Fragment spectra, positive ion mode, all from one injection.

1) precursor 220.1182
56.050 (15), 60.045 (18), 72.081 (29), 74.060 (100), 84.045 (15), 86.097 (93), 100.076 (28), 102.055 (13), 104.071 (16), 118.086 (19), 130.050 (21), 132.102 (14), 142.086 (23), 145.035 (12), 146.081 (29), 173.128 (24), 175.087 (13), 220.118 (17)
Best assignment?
Ion C9H18NO5+, likely [M+H]+ of C9H17NO5; structure open. Likely class: Carboxylic acids and derivatives. RT = 22 s.
Peak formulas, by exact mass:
- 56.050 C3H6N+
- 60.045 C2H6NO+
- 72.081 C4H10N+
- 74.060 C3H8NO+
- 84.045 C4H6NO+
- 86.097 C5H12N+
- 100.076 C5H10NO+
- 102.055 C4H8NO2+
- 104.071 C4H10NO2+
- 118.086 C5H12NO2+
- 130.050 C5H8NO3+
- 132.102 C6H14NO2+
- 142.086 C7H12NO2+
- 146.081 C6H12NO3+
- 220.118 C9H18NO5+ (precursor)
Chance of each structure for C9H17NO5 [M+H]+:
- 13% CC(C)C(O)C(=O)NC(C(=O)O)C(C)O (in silico)
- 4% CC(C)C(NC(=O)C(O)C(C)O)C(=O)O (in silico)
- 83% none of these

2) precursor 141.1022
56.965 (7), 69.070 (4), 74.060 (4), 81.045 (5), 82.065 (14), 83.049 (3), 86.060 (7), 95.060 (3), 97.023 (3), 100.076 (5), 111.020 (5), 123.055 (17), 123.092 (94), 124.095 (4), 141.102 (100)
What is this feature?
Ion C7H13N2O+, likely [M+H]+ of C7H12N2O; structure open. RT = 22 s.
Peak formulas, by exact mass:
- 74.060 C3H8NO+
- 81.045 C4H5N2+
- 82.065 C5H8N+
- 86.060 C4H8NO+
- 100.076 C5H10NO+
- 123.092 C7H11N2+
- 141.102 C7H13N2O+ (precursor)

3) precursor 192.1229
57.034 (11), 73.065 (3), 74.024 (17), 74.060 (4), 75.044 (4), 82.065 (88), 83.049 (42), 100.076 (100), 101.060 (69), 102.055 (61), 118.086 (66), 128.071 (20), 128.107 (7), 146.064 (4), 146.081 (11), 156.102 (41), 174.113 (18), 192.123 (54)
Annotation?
Ion C8H18NO4+, likely [M+H]+ of C8H17NO4; structure open. RT = 23 s.
Peak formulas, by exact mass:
- 57.034 C3H5O+
- 74.024 C2H4NO2+
- 74.060 C3H8NO+
- 82.065 C5H8N+
- 83.049 C5H7O+
- 100.076 C5H10NO+
- 101.060 C5H9O2+
- 102.055 C4H8NO2+
- 118.086 C5H12NO2+
- 128.071 C6H10NO2+
- 128.107 C7H14NO+
- 146.081 C6H12NO3+
- 156.102 C8H14NO2+
- 174.113 C8H16NO3+
- 192.123 C8H18NO4+ (precursor)

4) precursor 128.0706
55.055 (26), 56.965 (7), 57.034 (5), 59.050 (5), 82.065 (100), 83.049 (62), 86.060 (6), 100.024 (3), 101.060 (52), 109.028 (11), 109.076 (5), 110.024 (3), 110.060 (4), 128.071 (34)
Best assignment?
Composition C6H10NO2+; not identified further. Co-elutes with scan 3, which gives this ion as a fragment: possibly formed in the source. RT = 23 s.
Peak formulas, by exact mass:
- 55.055 C4H7+
- 57.034 C3H5O+
- 59.050 C3H7O+
- 82.065 C5H8N+
- 83.049 C5H7O+
- 86.060 C4H8NO+
- 101.060 C5H9O2+
- 128.071 C6H10NO2+ (precursor)

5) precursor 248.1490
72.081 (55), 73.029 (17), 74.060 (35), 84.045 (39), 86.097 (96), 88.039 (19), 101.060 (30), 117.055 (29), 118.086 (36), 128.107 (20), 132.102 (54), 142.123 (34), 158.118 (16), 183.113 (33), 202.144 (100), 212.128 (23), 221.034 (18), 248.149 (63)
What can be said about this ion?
Ion C11H22NO5+, likely [M+H]+ of C11H21NO5; structure open. RT = 25 s.
Peak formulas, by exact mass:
- 72.081 C4H10N+
- 73.029 C3H5O2+
- 74.060 C3H8NO+
- 84.045 C4H6NO+
- 86.097 C5H12N+
- 88.039 C3H6NO2+
- 101.060 C5H9O2+
- 117.055 C5H9O3+
- 118.086 C5H12NO2+
- 128.107 C7H14NO+
- 132.102 C6H14NO2+
- 142.123 C8H16NO+
- 158.118 C8H16NO2+
- 202.144 C10H20NO3+
- 212.128 C11H18NO3+
- 248.149 C11H22NO5+ (precursor)

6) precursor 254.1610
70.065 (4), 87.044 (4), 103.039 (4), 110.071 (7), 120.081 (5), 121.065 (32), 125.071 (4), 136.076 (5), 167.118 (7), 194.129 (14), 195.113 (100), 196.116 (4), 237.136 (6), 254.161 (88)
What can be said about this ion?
Composition C11H20N5O2+; not identified further. Likely class: Carboxylic acids and derivatives. RT = 26 s.
Peak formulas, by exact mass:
- 110.071 C5H8N3+
- 120.081 C8H10N+
- 121.065 C8H9O+
- 136.076 C8H10NO+
- 167.118 C9H15N2O+
- 194.129 C10H16N3O+
- 195.113 C10H15N2O2+
- 254.161 C11H20N5O2+ (precursor)

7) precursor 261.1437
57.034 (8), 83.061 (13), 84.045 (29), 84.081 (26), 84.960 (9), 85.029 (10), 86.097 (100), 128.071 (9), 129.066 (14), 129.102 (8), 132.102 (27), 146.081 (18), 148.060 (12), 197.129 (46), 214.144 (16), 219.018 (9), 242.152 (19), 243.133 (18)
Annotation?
Ion C11H21N2O5+, likely [M+H]+ of C11H20N2O5; structure open. RT = 26 s.
Peak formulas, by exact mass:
- 57.034 C3H5O+
- 83.061 C4H7N2+
- 84.045 C4H6NO+
- 84.081 C5H10N+
- 85.029 C4H5O2+
- 86.097 C5H12N+
- 128.071 C6H10NO2+
- 129.066 C5H9N2O2+
- 129.102 C6H13N2O+
- 132.102 C6H14NO2+
- 146.081 C6H12NO3+
- 148.060 C5H10NO4+
- 197.129 C10H17N2O2+
Chance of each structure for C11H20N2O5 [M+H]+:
- 18% Glu-Leu, CC(C)CC(NC(=O)C(N)CCC(=O)O)C(=O)O
- 10% glutamylisoleucine, CCC(C)C(NC(=O)C(N)CCC(=O)O)C(=O)O
- 72% none of these

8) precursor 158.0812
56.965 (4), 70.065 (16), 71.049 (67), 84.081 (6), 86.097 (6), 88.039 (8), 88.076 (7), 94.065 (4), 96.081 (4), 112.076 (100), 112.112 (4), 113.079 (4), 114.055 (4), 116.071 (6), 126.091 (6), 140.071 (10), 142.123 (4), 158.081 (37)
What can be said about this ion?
Ion C7H12NO3+, likely [M+H]+ of C7H11NO3; structure open. RT = 27 s.
Peak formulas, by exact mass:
- 70.065 C4H8N+
- 71.049 C4H7O+
- 84.081 C5H10N+
- 86.097 C5H12N+
- 88.039 C3H6NO2+
- 88.076 C4H10NO+
- 96.081 C6H10N+
- 112.076 C6H10NO+
- 116.071 C5H10NO2+
- 140.071 C7H10NO2+
- 158.081 C7H12NO3+ (precursor)

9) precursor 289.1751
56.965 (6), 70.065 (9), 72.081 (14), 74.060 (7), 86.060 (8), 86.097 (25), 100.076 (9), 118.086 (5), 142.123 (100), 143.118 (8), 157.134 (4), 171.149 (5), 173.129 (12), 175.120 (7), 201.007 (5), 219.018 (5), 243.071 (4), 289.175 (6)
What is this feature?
Ion C13H25N2O5+, likely [M+H]+ of C13H24N2O5; structure open. RT = 28 s.
Peak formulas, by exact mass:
- 70.065 C4H8N+
- 72.081 C4H10N+
- 74.060 C3H8NO+
- 86.060 C4H8NO+
- 86.097 C5H12N+
- 100.076 C5H10NO+
- 118.086 C5H12NO2+
- 142.123 C8H16NO+
- 143.118 C7H15N2O+
- 157.134 C8H17N2O+
- 171.149 C9H19N2O+
- 173.129 C8H17N2O2+
- 289.175 C13H25N2O5+ (precursor)

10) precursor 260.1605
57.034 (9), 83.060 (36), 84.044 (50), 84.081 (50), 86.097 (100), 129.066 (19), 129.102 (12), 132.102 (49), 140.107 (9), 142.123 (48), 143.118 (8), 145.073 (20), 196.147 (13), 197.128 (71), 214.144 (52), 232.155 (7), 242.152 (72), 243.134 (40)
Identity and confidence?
Ion C11H22N3O4+, likely [M+H]+ of C11H21N3O4; structure open. Likely class: Carboxylic acids and derivatives. RT = 28 s.
Peak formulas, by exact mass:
- 57.034 C3H5O+
- 83.060 C4H7N2+
- 84.044 C4H6NO+
- 84.081 C5H10N+
- 86.097 C5H12N+
- 129.066 C5H9N2O2+
- 129.102 C6H13N2O+
- 132.102 C6H14NO2+
- 140.107 C8H14NO+
- 142.123 C8H16NO+
- 143.118 C7H15N2O+
- 197.128 C10H17N2O2+
- 243.134 C11H19N2O4+

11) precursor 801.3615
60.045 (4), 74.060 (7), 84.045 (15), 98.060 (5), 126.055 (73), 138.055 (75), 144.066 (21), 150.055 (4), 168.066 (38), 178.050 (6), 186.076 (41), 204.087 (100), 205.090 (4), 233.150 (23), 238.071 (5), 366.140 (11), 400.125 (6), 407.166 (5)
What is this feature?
Composition C32H57N4O19+; not identified further. RT = 30 s.
Peak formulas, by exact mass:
- 60.045 C2H6NO+
- 74.060 C3H8NO+
- 84.045 C4H6NO+
- 98.060 C5H8NO+
- 126.055 C6H8NO2+
- 138.055 C7H8NO2+
- 144.066 C6H10NO3+
- 168.066 C8H10NO3+
- 178.050 C9H8NO3+
- 186.076 C8H12NO4+
- 204.087 C8H14NO5+
- 233.150 C10H21N2O4+
- 238.071 C11H12NO5+
- 366.140 C14H24NO10+
- 400.125 C17H22NO10+
- 407.166 C16H27N2O10+

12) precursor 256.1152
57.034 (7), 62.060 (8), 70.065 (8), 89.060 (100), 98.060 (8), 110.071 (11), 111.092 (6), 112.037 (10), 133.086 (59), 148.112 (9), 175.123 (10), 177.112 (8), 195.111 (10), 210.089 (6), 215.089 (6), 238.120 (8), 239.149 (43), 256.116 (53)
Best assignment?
Ion C10H19NNaO5+, likely [M+Na]+ of C10H19NO5; structure open. Likely class: Carboxylic acids and derivatives. This ion alone may not settle the call. RT = 32 s.
Peak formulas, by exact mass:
- 57.034 C3H5O+
- 62.060 C2H8NO+
- 70.065 C4H8N+
- 89.060 C4H9O2+
- 98.060 C5H8NO+
- 112.037 C3H7NNaO2+
- 177.112 C8H17O4+
- 215.089 C8H16NaO5+
- 256.116 C10H19NNaO5+ (precursor)

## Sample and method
Species: Homo sapiens
Acquired on: Q Exactive
Study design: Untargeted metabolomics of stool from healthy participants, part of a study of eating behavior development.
Material: stool
Clinical group: healthy
Method: C18 RP-UHPLC, Q Exactive, positive mode
Extract: ethanol-water (9:1)
Data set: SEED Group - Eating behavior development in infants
Tags: Metabolomics
